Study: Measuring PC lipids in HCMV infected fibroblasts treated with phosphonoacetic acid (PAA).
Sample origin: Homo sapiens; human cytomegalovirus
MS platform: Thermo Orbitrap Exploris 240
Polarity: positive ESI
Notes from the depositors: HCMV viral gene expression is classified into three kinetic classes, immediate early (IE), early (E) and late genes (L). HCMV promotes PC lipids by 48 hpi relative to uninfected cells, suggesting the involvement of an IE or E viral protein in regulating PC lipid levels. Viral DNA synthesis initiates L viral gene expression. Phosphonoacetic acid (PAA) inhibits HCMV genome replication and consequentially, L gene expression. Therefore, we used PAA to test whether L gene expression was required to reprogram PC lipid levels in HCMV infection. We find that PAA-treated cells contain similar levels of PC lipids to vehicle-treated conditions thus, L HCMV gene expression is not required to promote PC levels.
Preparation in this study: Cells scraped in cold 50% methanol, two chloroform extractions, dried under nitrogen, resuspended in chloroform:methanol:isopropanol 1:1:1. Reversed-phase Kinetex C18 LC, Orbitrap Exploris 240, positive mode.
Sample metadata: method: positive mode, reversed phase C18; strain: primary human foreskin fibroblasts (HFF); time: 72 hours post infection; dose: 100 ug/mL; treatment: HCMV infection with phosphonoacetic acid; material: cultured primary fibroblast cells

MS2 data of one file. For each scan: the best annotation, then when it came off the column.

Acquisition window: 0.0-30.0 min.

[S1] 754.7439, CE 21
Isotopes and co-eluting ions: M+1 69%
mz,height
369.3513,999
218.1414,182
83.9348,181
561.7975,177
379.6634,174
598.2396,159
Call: Fragments are those of a cholesteryl ester. Mass fits CE 24:0, C51H92O2, as [M+NH4]+. Observed at 845 s.
Annotated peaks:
  369.3513: C27H45+

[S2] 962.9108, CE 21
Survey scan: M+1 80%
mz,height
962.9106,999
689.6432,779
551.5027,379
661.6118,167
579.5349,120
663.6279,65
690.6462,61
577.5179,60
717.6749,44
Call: Level 3: TG 58:1 | C61H116O6 | [M+NH4]+. Observed at 826 s.
Annotated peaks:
  962.9106: C61H120NO6+ (precursor)
  717.6749: C47H89O4+
  689.6432: C45H85O4+
  663.6279: C43H83O4+
  661.6118: C43H81O4+
  579.5349: C37H71O4+
  577.5179: C37H69O4+
  551.5027: C35H67O4+

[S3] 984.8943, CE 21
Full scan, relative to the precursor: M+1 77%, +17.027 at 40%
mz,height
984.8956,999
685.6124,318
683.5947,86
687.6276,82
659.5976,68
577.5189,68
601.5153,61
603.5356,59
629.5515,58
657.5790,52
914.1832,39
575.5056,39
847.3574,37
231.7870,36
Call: Lipid: TG 60:4 (C63H114O6, [M+NH4]+). Observed at 797 s.
Annotated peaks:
  984.8956: C63H118NO6+ (precursor)
  687.6276: C45H83O4+
  685.6124: C45H81O4+
  659.5976: C43H79O4+
  629.5515: C41H73O4+
  603.5356: C39H71O4+
  577.5189: C37H69O4+

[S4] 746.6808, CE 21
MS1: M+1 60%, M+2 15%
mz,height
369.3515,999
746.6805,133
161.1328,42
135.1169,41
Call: cholesteryl ester; CE 24:4; C51H84O2; [M+NH4]+. Observed at 761 s.
Annotated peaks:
  746.6805: C51H88NO2+ (precursor)
  369.3515: C27H45+
  161.1328: C12H17+
  135.1169: C10H15+

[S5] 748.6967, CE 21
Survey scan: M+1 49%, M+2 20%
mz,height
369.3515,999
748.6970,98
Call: CE 24:3, C51H86O2, [M+NH4]+; cholesteryl ester by its class-specific fragments. The chain is known only by its carbons and double bonds. Observed at 780 s.
Annotated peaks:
  748.6970: C51H90NO2+ (precursor)
  369.3515: C27H45+

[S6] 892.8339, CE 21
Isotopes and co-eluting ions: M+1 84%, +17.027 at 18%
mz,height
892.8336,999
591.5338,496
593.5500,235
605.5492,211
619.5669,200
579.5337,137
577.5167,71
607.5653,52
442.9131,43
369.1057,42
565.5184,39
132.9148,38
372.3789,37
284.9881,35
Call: Lipid: TG 53:1 (C56H106O6, [M+NH4]+). Observed at 771 s.
Annotated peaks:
  892.8336: C56H110NO6+ (precursor)
  619.5669: C40H75O4+
  607.5653: C39H75O4+
  605.5492: C39H73O4+
  593.5500: C38H73O4+
  591.5338: C38H71O4+
  579.5337: C37H71O4+
  565.5184: C36H69O4+

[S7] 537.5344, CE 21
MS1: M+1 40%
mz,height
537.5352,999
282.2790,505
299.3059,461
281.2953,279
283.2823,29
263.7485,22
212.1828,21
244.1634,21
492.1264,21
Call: Likely formula C34H68N2O2 ([M+H]+, ion C34H69N2O2+). Class: Fatty Acyls. Observed at 778 s.
Annotated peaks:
  537.5352: C34H69N2O2+ (precursor)
  299.3059: C18H39N2O+
  282.2790: C18H36NO+
  281.2953: C18H37N2+
Candidates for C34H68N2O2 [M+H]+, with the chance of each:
  N-[2-(hexadecanoylamino)ethyl]hexadecanamide, CCCCCCCCCCCCCCCC(=O)NCCNC(=O)CCCCCCCCCCCCCCC, p=58%
  not listed, p=42%

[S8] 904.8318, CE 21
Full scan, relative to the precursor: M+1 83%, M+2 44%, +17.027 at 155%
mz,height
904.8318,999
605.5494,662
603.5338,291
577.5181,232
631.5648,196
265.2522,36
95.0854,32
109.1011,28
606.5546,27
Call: [M+NH4]+ of TG 54:2, C57H106O6 (rule-based lipid annotation). Observed at 759 s.
Annotated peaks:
  904.8318: C57H110NO6+ (precursor)
  631.5648: C41H75O4+
  605.5494: C39H73O4+
  603.5338: C39H71O4+
  577.5181: C37H69O4+
  265.2522: C18H33O+
  109.1011: C8H13+
  95.0854: C7H11+

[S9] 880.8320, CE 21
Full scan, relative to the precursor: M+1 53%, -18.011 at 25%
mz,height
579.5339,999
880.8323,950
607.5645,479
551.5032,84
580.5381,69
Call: Lipid: TG 52:0 (C55H106O6, [M+NH4]+). Observed at 776 s.
Annotated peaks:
  880.8323: C55H110NO6+ (precursor)
  607.5645: C39H75O4+
  579.5339: C37H71O4+
  551.5032: C35H67O4+

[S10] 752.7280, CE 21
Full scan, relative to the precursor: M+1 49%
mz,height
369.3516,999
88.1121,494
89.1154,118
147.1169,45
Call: Ion formula C51H94NO2+; adduct and structure open. Class: Steroids and steroid derivatives. Observed at 819 s.
Annotated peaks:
  369.3516: C27H45+
  147.1169: C11H15+

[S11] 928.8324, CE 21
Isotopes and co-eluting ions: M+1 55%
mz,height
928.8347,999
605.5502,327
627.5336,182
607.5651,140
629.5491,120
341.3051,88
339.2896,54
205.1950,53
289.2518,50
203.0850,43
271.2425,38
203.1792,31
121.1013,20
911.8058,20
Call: Level 3: TG 56:4 | C59H106O6 | [M+NH4]+. Observed at 763 s.
Annotated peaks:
  928.8347: C59H110NO6+ (precursor)
  911.8058: C59H107O6+
  629.5491: C41H73O4+
  627.5336: C41H71O4+
  607.5651: C39H75O4+
  605.5502: C39H73O4+
  341.3051: C21H41O3+
  339.2896: C21H39O3+
  289.2518: C20H33O+
  271.2425: C20H31+
  205.1950: C15H25+
  203.1792: C15H23+
  203.0850: C16H11+
  121.1013: C9H13+

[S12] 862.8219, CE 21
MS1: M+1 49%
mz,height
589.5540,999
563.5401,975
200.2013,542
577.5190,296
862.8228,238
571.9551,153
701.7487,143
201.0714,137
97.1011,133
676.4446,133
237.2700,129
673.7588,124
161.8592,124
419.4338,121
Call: Ion formula C55H108NO5+; adduct and structure open. Class: Glycerolipids. Observed at 774 s.
Annotated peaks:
  862.8228: C55H108NO5+ (precursor)
  673.7588: C48H97+
  589.5540: C39H73O3+
  577.5190: C37H69O4+
  563.5401: C37H71O3+
  200.2013: C12H26NO+
  97.1011: C7H13+

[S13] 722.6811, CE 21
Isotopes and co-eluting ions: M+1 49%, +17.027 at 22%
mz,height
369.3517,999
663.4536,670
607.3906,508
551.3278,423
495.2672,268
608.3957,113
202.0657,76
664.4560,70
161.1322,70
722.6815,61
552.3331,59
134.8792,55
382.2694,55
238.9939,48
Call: CE 22:2, C49H84O2, [M+NH4]+; cholesteryl ester by its class-specific fragments. Observed at 771 s.
Annotated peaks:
  722.6815: C49H88NO2+ (precursor)
  369.3517: C27H45+
  161.1322: C12H17+

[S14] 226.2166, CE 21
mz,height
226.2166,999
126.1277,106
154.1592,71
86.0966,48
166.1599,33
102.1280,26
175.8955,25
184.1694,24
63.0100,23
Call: Ion formula C14H28NO+; adduct and structure open. Observed at 837 s.
Annotated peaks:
  226.2166: C14H28NO+ (precursor)
  184.1694: C11H22NO+
  166.1599: C11H20N+
  154.1592: C10H20N+
  126.1277: C8H16N+
  102.1280: C6H16N+
  86.0966: C5H12N+

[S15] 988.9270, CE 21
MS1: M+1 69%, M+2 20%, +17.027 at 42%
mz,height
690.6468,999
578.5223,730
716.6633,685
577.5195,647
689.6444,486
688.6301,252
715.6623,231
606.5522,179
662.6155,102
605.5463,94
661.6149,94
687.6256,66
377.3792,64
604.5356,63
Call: Level 3: TG 60:2 | C63H118O6 | [M+NH4]+. Observed at 828 s.
Annotated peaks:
  689.6444: C45H85O4+
  577.5195: C37H69O4+

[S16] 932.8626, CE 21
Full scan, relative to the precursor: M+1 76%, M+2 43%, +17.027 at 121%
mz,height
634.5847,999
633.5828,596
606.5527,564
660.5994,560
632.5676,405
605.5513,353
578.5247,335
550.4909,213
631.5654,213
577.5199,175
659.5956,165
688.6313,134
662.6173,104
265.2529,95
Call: Level 3: TG 56:2 | C59H110O6 | [M+NH4]+. Only the total of carbons and double bonds is known. Observed at 784 s.
Annotated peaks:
  659.5956: C43H79O4+
  633.5828: C41H77O4+
  631.5654: C41H75O4+
  605.5513: C39H73O4+
  577.5199: C37H69O4+
  265.2529: C18H33O+

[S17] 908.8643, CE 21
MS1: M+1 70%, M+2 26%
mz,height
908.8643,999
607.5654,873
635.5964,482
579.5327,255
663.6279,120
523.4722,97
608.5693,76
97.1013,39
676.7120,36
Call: [M+NH4]+ of TG 54:0, C57H110O6 (rule-based lipid annotation). Observed at 802 s.
Annotated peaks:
  908.8643: C57H114NO6+ (precursor)
  663.6279: C43H83O4+
  635.5964: C41H79O4+
  607.5654: C39H75O4+
  523.4722: C33H63O4+
  97.1013: C7H13+

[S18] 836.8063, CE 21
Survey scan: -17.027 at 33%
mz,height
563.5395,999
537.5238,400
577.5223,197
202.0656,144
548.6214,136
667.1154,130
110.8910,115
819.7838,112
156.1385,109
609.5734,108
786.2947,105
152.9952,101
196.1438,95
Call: Tentative composition C53H106NO5+. Observed at 770 s.
Annotated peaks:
  563.5395: C37H71O3+
  537.5238: C35H69O3+
  156.1385: C9H18NO+

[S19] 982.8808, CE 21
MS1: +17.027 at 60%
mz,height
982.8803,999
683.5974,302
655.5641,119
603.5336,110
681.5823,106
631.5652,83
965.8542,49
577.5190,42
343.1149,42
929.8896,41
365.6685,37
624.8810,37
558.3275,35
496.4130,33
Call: Level 3: TG 60:5 | C63H112O6 | [M+NH4]+. Only the total of carbons and double bonds is known. Observed at 783 s.
Annotated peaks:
  982.8803: C63H116NO6+ (precursor)
  965.8542: C63H113O6+
  683.5974: C45H79O4+
  681.5823: C45H77O4+
  655.5641: C43H75O4+
  631.5652: C41H75O4+
  603.5336: C39H71O4+
  577.5190: C37H69O4+

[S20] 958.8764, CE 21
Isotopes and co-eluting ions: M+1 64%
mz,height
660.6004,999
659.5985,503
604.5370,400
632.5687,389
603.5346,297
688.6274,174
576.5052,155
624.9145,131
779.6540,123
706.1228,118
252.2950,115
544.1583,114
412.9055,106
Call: Level 3: TG 58:3 | C61H112O6 | [M+NH4]+. Observed at 787 s.
Annotated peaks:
  659.5985: C43H79O4+
  603.5346: C39H71O4+

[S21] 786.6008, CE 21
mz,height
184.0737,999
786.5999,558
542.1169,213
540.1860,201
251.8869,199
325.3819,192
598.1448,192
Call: PC 36:2, C44H84NO8P, [M+H]+; phosphatidylcholine by its class-specific fragments. Observed at 816 s.
Annotated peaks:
  786.5999: C44H85NO8P+ (precursor)
  325.3819: C23H49+
  184.0737: C5H15NO4P+

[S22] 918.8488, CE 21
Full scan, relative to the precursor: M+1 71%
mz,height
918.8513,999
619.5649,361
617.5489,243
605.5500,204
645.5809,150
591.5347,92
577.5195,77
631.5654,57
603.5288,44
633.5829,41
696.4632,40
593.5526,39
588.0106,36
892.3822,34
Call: triacylglycerol; TG 55:2; C58H108O6; [M+NH4]+. Observed at 774 s.
Annotated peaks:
  918.8513: C58H112NO6+ (precursor)
  645.5809: C42H77O4+
  633.5829: C41H77O4+
  631.5654: C41H75O4+
  619.5649: C40H75O4+
  617.5489: C40H73O4+
  605.5500: C39H73O4+
  591.5347: C38H71O4+
  577.5195: C37H69O4+

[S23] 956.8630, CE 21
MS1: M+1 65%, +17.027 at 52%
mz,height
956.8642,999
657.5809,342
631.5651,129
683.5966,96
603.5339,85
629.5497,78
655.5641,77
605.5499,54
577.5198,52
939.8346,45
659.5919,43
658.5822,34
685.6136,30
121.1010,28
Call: [M+NH4]+ of TG 58:4, C61H110O6 (rule-based lipid annotation). Observed at 775 s.
Annotated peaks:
  956.8642: C61H114NO6+ (precursor)
  939.8346: C61H111O6+
  685.6136: C45H81O4+
  683.5966: C45H79O4+
  657.5809: C43H77O4+
  655.5641: C43H75O4+
  631.5651: C41H75O4+
  629.5497: C41H73O4+
  605.5499: C39H73O4+
  603.5339: C39H71O4+
  577.5198: C37H69O4+
  121.1010: C9H13+

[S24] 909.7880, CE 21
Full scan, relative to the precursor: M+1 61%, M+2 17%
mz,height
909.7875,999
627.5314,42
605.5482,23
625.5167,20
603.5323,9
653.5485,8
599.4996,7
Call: Tentative composition C57H106NaO6+. Observed at 761 s.
Annotated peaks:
  909.7875: C57H106NaO6+ (precursor)
  653.5485: C41H74NaO4+
  627.5314: C39H72NaO4+
  625.5167: C39H70NaO4+
  605.5482: C37H74NaO4+
  603.5323: C37H72NaO4+
  599.4996: C37H68NaO4+

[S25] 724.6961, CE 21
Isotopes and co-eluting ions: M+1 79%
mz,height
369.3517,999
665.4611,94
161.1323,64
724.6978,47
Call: Level 3: CE 22:1 | C49H86O2 | [M+NH4]+. Observed at 793 s.
Annotated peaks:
  724.6978: C49H90NO2+ (precursor)
  369.3517: C27H45+
  161.1323: C12H17+

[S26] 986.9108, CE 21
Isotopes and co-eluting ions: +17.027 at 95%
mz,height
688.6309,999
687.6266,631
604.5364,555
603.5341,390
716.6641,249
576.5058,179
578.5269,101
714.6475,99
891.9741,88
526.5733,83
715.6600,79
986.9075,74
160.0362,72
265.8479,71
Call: [M+NH4]+ of TG 60:3, C63H116O6 (rule-based lipid annotation). Observed at 810 s.
Annotated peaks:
  986.9075: C63H120NO6+ (precursor)
  715.6600: C47H87O4+
  687.6266: C45H83O4+
  603.5341: C39H71O4+

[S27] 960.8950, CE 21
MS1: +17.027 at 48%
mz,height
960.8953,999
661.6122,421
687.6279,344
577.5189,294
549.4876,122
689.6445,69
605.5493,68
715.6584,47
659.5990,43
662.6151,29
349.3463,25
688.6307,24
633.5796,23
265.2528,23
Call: Level 3: TG 58:2 | C61H114O6 | [M+NH4]+. Only the total of carbons and double bonds is known. Observed at 806 s.
Annotated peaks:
  960.8953: C61H118NO6+ (precursor)
  715.6584: C47H87O4+
  689.6445: C45H85O4+
  687.6279: C45H83O4+
  661.6122: C43H81O4+
  659.5990: C43H79O4+
  633.5796: C41H77O4+
  605.5493: C39H73O4+
  577.5189: C37H69O4+
  549.4876: C35H65O4+
  349.3463: C24H45O+
  265.2528: C18H33O+

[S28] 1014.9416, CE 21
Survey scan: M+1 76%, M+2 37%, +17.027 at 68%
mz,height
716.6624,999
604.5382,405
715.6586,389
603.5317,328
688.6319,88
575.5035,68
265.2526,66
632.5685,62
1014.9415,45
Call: triacylglycerol; TG 62:3; C65H120O6; [M+NH4]+. Only the total of carbons and double bonds is known. Observed at 833 s.
Annotated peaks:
  1014.9415: C65H124NO6+ (precursor)
  715.6586: C47H87O4+
  575.5035: C37H67O4+
  265.2526: C18H33O+
